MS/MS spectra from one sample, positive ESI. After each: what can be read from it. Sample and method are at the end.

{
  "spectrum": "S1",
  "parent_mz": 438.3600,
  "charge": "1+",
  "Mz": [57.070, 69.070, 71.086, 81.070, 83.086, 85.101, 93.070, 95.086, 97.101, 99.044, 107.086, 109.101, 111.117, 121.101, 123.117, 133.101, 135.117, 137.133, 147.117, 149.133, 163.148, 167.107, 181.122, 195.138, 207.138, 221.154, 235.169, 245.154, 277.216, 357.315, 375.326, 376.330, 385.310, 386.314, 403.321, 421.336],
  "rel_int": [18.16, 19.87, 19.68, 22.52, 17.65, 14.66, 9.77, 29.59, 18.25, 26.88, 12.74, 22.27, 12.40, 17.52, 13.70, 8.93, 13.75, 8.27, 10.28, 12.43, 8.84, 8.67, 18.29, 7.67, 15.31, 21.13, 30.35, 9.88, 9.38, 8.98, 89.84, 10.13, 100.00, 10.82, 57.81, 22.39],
  "ann": ["C4H9+", "C5H9+", "C5H11+", "C6H9+", "C6H11+", "C6H13+", "C7H9+", "C7H11+", "C7H13+", "C5H7O2+", "C8H11+", "C8H13+", "C8H15+", "", "C9H15+", "", "C10H15+", "C10H17+", "C11H15+", "C11H17+", "C12H19+", "C10H15O2+", "C11H17O2+", "C12H19O2+", "C13H19O2+", "C14H21O2+", "C15H23O2+", "", "C18H29O2+", "C25H41O+", "C25H43O2+", "", "C26H41O2+", "", "C26H43O3+", ""]
}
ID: Likely formula C26H44O4 ([M+NH4]+, ion C26H48NO4+). Estimated probability 0.97. RT = 344 s

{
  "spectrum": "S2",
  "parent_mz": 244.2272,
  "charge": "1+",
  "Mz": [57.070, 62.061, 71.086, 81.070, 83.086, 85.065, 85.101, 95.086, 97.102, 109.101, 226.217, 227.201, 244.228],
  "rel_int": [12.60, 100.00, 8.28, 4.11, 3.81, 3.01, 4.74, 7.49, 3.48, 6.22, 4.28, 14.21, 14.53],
  "ann": ["C4H9+", "C2H8NO+", "C5H11+", "C6H9+", "", "", "", "C7H11+", "", "C8H13+", "C14H28NO+", "C14H27O2+", "precursor"]
}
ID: Neutral formula C14H29NO2 ([M+H]+); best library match N-lauroylethanolamine, SMILES CCCCCCCCCCCC(=O)NCCO. In shorthand, NAE 12:0. The spectrum does not place double bonds or branches. Belongs to Organic nitrogen compounds / Organonitrogen compounds. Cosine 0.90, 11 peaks. RT = 294 s

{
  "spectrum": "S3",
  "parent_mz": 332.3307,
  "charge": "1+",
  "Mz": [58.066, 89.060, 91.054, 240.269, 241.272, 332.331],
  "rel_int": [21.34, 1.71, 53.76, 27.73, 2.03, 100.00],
  "ann": ["C3H8N+", "", "C7H7+", "C16H34N+", "", "precursor"]
}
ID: Composition C23H42N+; not identified further. Likely class: Benzene and substituted derivatives. Estimated probability 1.00. RT = 334 s

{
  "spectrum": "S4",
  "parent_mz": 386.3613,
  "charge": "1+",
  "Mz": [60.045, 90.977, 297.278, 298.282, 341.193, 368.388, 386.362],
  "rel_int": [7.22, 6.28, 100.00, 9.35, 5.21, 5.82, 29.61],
  "ann": ["C2H6NO+", "", "C19H37O2+", "", "", "", "precursor"]
}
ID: Composition C23H48NO3+; not identified further. Likely class: Fatty Acyls. Estimated probability 0.91. RT = 459 s

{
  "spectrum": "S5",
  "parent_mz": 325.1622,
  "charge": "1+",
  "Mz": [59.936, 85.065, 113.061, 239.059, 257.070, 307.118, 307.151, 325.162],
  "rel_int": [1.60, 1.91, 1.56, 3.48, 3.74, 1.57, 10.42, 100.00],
  "ann": ["", "C5H9O+", "C6H9O2+", "", "", "", "C15H24NaO5+", "precursor"]
}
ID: Likely formula C15H26O6 ([M+Na]+, ion C15H26NaO6+). Estimated probability 0.91. RT = 82 s

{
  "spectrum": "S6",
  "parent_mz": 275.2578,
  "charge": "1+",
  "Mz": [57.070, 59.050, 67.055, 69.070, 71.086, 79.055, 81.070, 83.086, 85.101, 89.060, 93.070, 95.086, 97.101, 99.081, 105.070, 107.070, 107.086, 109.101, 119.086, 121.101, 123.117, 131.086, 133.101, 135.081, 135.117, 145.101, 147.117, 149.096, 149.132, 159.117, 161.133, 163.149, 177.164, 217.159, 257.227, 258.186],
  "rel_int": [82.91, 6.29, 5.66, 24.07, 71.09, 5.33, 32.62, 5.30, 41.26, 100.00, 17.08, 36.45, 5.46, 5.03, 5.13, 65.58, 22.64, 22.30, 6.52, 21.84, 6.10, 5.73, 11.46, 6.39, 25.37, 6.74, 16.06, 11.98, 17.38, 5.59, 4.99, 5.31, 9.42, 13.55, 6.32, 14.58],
  "ann": ["C4H9+", "C3H7O+", "C5H7+", "C5H9+", "C5H11+", "C6H7+", "C6H9+", "C6H11+", "C6H13+", "", "C7H9+", "C7H11+", "C7H13+", "C6H11O+", "", "C4H11O3+", "C8H11+", "C8H13+", "", "", "C9H15+", "", "", "", "C10H15+", "", "", "", "C11H17+", "", "", "", "C13H21+", "", "", ""]
}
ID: Likely formula C16H34O3 ([M+H]+, ion C16H35O3+). Estimated probability 0.96. RT = 333 s.
Chance of each structure for C16H34O3 [M+H]+: 2-(2-dodecoxyethoxy)ethanol, CCCCCCCCCCCCOCCOCCO 0.30; 2-[2-(10-methylundecoxy)ethoxy]ethanol, CC(C)CCCCCCCCCOCCOCCO 0.04; 3-dodecoxy-2-methoxypropan-1-ol, CCCCCCCCCCCCOCC(CO)OC 0.03; other 0.63

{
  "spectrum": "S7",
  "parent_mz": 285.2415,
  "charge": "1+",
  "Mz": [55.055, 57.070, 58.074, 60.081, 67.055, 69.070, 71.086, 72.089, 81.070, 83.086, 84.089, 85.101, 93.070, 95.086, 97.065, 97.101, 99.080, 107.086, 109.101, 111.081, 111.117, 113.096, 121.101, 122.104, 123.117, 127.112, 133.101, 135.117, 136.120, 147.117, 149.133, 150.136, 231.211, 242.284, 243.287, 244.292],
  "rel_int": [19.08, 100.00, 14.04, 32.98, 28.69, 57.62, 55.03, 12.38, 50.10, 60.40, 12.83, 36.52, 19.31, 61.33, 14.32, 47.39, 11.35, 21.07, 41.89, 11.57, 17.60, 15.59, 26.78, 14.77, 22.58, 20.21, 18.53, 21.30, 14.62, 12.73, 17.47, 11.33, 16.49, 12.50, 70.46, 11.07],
  "ann": ["C4H7+", "C4H9+", "", "", "C5H7+", "C5H9+", "C5H11+", "", "C6H9+", "C6H11+", "", "C6H13+", "C7H9+", "C7H11+", "C6H9O+", "C7H13+", "C6H11O+", "C8H11+", "C8H13+", "C7H11O+", "C8H15+", "C7H13O+", "", "", "C9H15+", "C8H15O+", "", "C10H15+", "", "C11H15+", "C11H17+", "", "C17H27+", "", "", ""]
}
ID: Composition C17H33O3+; not identified further. Estimated probability 1.00. RT = 321 s

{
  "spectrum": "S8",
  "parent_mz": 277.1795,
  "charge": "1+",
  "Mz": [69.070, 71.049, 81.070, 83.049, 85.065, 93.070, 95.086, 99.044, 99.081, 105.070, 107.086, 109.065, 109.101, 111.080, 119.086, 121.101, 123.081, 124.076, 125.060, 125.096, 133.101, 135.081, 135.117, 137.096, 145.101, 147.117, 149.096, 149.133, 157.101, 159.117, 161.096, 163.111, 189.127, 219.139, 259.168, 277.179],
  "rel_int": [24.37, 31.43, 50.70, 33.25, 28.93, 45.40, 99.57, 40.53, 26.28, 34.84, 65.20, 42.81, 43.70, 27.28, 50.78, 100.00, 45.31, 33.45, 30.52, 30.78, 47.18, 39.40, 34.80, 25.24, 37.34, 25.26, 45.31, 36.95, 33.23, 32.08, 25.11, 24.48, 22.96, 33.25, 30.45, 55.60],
  "ann": ["C5H9+", "C4H7O+", "C6H9+", "C5H7O+", "C5H9O+", "C7H9+", "C7H11+", "", "", "C8H9+", "C8H11+", "C7H9O+", "C8H13+", "C7H11O+", "C9H11+", "", "", "", "C7H9O2+", "", "", "C9H11O+", "C10H15+", "C9H13O+", "C11H13+", "C11H15+", "C10H13O+", "C11H17+", "", "C12H15+", "", "C11H15O+", "", "C14H19O2+", "C17H23O2+", "precursor"]
}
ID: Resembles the [M+H-H2O]+ spectrum of 2-Methyl-6-methylidene-9-propan-2-yl-11-oxatricyclo[6.2.1.01,5]undecan-8-ol (C=C1CC2(O)OC3(CC2C(C)C)C(C)CCC13, m/z 219.1743); the precursor differs by +C2H2O2. That gives C17H25O3+. The formula is firmer than the structure. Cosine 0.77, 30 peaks. RT = 200 s

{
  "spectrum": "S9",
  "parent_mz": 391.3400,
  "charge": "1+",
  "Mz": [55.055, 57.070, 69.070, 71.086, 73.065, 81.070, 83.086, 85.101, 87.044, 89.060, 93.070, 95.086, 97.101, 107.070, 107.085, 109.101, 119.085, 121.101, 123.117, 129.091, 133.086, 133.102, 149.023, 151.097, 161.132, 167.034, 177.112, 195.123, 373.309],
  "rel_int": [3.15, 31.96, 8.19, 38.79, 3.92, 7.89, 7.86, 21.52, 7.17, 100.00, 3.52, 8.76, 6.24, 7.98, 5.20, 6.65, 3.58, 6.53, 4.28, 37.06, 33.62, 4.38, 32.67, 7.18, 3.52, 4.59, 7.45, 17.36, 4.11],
  "ann": ["", "C4H9+", "C5H9+", "C5H11+", "", "C6H9+", "C6H11+", "C6H13+", "C4H7O2+", "", "", "C7H11+", "C7H13+", "C4H11O3+", "C8H11+", "C8H13+", "", "", "C9H15+", "C7H13O2+", "", "", "", "C6H15O4+", "", "", "", "C8H19O5+", ""]
}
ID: Composition C22H47O5+; not identified further. Likely class: Organooxygen compounds. Estimated probability 1.00. RT = 345 s

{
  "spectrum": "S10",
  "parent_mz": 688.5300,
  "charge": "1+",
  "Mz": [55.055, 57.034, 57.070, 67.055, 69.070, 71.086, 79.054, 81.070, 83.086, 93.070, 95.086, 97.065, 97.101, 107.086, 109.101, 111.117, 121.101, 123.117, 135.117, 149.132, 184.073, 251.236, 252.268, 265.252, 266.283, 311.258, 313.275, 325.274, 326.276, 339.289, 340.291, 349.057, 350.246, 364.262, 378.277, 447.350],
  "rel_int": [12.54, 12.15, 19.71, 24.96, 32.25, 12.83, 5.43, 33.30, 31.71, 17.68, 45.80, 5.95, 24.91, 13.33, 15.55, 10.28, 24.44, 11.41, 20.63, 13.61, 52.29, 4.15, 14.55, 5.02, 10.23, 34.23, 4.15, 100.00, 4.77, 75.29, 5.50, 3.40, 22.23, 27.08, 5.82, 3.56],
  "ann": ["C4H7+", "C3H5O+", "C4H9+", "C5H7+", "C5H9+", "C5H11+", "C6H7+", "C6H9+", "C6H11+", "C7H9+", "C7H11+", "C6H9O+", "C7H13+", "C8H11+", "C8H13+", "C8H15+", "", "C9H15+", "C10H15+", "C11H17+", "C5H15NO4P+", "C17H31O+", "C17H34N+", "C18H33O+", "C18H36N+", "C19H35O3+", "C19H37O3+", "C20H37O3+", "", "C21H39O3+", "", "", "", "", "", ""]
}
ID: Level 3: PC O-30:2 | C38H74NO7P | [M+H]+. RT = 461 s

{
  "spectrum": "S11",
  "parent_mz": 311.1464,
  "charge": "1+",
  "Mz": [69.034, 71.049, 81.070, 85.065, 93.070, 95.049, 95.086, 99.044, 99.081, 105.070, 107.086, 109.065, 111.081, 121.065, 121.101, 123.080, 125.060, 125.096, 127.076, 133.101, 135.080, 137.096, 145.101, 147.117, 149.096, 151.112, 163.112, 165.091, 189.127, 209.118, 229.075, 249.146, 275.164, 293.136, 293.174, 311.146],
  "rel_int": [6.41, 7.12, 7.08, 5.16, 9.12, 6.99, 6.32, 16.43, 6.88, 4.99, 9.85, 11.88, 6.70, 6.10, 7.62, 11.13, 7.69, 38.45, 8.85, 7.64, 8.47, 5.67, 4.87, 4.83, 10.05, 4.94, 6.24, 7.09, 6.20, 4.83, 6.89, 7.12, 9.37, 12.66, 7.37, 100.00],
  "ann": ["C4H5O+", "C4H7O+", "C6H9+", "C5H9O+", "C7H9+", "C6H7O+", "C7H11+", "C5H7O2+", "C6H11O+", "C8H9+", "C8H11+", "C7H9O+", "C7H11O+", "C8H9O+", "", "", "C7H9O2+", "", "C7H11O2+", "", "C9H11O+", "C9H13O+", "C11H13+", "C11H15+", "C10H13O+", "C10H15O+", "C11H15O+", "C10H13O2+", "C13H17O+", "C12H17O3+", "", "C13H22NaO3+", "", "C14H22NaO5+", "", "precursor"]
}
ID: Likely formula C14H24O6 ([M+Na]+, ion C14H24NaO6+). Estimated probability 0.91. RT = 132 s

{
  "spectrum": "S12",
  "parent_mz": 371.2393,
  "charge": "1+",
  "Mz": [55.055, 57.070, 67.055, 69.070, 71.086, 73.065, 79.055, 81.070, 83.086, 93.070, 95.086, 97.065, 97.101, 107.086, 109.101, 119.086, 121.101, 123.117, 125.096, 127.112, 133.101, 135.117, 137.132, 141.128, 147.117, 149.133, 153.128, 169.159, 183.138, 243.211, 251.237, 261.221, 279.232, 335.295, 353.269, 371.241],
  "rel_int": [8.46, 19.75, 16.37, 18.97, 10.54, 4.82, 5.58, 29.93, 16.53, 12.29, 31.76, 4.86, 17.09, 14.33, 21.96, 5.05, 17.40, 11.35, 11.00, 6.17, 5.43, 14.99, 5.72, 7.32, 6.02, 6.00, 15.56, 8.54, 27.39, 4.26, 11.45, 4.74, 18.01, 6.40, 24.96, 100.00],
  "ann": ["C4H7+", "C4H9+", "C5H7+", "C5H9+", "C5H11+", "C4H9O+", "C6H7+", "C6H9+", "C6H11+", "C7H9+", "C7H11+", "C6H9O+", "C7H13+", "C8H11+", "C8H13+", "C9H11+", "", "C9H15+", "", "C8H15O+", "", "C10H15+", "C10H17+", "C9H17O+", "C11H15+", "C11H17+", "C10H17O+", "C11H21O+", "C11H19O2+", "", "C17H31O+", "", "C18H31O2+", "", "", "precursor"]
}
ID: Likely formula C18H36O6 ([M+Na]+, ion C18H36NaO6+). Likely class: Carboxylic acids and derivatives. Another ion of the same compound would help confirm this. Estimated probability 0.93. RT = 314 s

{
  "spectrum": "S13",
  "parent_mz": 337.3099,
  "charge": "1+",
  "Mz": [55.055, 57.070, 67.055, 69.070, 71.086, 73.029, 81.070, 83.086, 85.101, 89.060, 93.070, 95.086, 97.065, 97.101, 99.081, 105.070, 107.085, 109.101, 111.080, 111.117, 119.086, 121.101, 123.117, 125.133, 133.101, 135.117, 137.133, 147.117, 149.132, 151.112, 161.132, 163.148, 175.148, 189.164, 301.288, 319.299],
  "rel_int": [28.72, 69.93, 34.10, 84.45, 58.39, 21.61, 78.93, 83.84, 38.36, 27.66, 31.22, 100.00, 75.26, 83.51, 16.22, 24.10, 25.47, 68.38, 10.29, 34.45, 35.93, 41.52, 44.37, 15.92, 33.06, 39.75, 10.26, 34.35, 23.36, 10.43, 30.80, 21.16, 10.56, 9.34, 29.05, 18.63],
  "ann": ["C4H7+", "C4H9+", "C5H7+", "C5H9+", "C5H11+", "", "C6H9+", "C6H11+", "C6H13+", "", "C7H9+", "C7H11+", "C6H9O+", "C7H13+", "C6H11O+", "C8H9+", "C8H11+", "C8H13+", "C7H11O+", "C8H15+", "C9H11+", "", "C9H15+", "C9H17+", "", "C10H15+", "C10H17+", "C11H15+", "C11H17+", "", "C12H17+", "C12H19+", "C13H19+", "", "C22H37+", "C22H39O+"]
}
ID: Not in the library, but it fragments like FA 22:1 offset by -2.0157 = -H2. Likely C22H40O2, observed as [M+H]+. Most simply two fewer hydrogens (one more ring or double bond), position undetermined. Treat the relationship as a lead only. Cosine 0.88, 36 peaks. RT = 343 s

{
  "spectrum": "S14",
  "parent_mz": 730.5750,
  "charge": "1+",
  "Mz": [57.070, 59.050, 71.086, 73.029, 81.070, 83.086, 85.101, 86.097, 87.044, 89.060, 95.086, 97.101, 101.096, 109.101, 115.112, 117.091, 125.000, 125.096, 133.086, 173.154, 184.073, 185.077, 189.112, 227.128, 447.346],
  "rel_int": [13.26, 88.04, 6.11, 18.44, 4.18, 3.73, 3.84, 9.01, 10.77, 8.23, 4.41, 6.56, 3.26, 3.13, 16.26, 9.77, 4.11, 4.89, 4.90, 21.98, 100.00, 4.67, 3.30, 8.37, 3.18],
  "ann": ["C4H9+", "C3H7O+", "C5H11+", "C3H5O2+", "C6H9+", "", "", "C5H12N+", "C4H7O2+", "", "C7H11+", "C7H13+", "", "", "C7H15O+", "C6H13O2+", "C2H6O4P+", "", "", "C10H21O2+", "C5H15NO4P+", "", "", "C12H19O4+", ""]
}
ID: Ion formula probably C41H81NO7P+. Likely class: Glycerophospholipids. Estimated probability 0.83. RT = 337 s

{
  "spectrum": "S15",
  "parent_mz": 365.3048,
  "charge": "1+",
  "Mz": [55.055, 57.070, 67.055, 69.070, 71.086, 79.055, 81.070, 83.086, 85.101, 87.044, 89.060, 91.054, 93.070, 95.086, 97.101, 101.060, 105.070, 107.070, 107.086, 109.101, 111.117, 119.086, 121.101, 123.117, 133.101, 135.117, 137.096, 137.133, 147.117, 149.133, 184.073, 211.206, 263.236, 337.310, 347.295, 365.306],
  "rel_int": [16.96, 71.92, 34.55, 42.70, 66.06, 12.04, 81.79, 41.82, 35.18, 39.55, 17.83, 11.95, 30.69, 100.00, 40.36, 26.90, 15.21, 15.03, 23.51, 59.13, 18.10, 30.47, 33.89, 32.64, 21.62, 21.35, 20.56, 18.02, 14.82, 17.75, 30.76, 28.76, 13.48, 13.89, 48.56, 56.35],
  "ann": ["C4H7+", "C4H9+", "C5H7+", "C5H9+", "C5H11+", "C6H7+", "C6H9+", "C6H11+", "C6H13+", "", "", "C7H7+", "C7H9+", "C7H11+", "C7H13+", "", "C8H9+", "", "C8H11+", "C8H13+", "C8H15+", "C9H11+", "", "C9H15+", "", "C10H15+", "C9H13O+", "C10H17+", "C11H15+", "C11H17+", "", "", "", "", "C23H39O2+", "precursor"]
}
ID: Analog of FA 18:2;O; mass difference +68.0626, +C5H8. That gives C23H40O3 ([M+H]+). Treat the relationship as a lead only. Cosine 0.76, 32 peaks. RT = 337 s

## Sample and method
Source: Homo sapiens
MS platform: Q Exactive
Study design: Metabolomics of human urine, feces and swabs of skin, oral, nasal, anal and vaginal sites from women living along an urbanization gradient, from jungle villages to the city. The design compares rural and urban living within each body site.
Clinical group: healthy
Extract: ethanol-water (9:1)
Material: arm skin
Method: C18 positive ESI, Q Exactive
Data set: Amerindians UrbanizationGradient
